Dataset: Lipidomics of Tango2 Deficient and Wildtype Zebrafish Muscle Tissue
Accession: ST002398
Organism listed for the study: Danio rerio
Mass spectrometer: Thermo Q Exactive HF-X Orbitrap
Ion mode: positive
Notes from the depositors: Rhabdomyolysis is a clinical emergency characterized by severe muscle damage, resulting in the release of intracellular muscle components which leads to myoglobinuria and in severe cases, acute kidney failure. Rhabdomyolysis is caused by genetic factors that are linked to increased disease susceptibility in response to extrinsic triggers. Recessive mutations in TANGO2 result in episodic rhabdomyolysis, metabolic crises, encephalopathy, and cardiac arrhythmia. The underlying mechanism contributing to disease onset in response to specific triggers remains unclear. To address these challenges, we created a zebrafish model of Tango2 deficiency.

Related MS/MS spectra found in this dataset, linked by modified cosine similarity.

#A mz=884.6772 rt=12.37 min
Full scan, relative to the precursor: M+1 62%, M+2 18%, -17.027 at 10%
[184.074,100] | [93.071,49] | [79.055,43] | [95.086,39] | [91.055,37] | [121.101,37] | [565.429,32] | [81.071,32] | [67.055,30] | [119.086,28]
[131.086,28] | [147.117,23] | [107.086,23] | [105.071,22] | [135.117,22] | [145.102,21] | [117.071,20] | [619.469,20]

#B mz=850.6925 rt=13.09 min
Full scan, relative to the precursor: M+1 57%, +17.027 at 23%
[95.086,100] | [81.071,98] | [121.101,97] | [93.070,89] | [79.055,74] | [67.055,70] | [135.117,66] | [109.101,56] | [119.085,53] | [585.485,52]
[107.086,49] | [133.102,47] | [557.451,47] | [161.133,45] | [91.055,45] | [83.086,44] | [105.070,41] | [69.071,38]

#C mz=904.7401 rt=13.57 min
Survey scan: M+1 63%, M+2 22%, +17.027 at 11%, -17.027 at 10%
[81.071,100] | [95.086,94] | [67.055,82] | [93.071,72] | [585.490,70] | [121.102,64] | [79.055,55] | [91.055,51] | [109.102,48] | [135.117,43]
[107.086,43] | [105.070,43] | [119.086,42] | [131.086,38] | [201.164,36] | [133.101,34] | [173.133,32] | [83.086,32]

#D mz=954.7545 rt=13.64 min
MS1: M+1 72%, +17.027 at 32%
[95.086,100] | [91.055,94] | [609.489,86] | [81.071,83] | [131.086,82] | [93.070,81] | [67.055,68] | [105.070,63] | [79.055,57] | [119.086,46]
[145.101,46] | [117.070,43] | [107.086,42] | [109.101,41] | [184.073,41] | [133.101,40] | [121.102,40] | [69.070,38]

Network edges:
C - B: 54.048 (+C4H6)
D - C: 50.014 (+C4H2)
C - A: 20.063 (+CH8)

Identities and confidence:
C: Lipid: TG 55:9 (C58H94O6, [M+NH4]+).
B: Ion C54H92NO6+, likely [M+NH4]+ of C54H88O6; structure open. Class: Glycerolipids.
D: Main product ions: 609.489 C40H65O4+, 131.086 C10H11+, 105.070 C8H9+, 95.086 C7H11+, 93.070 C7H9+, 91.055 C7H7+. Level 3: C62H96O6 | [M+NH4]+ | TG 59:12 or isomer. Sum composition; the individual chains are not resolved.
A: Level 4: C57H90NO6+.
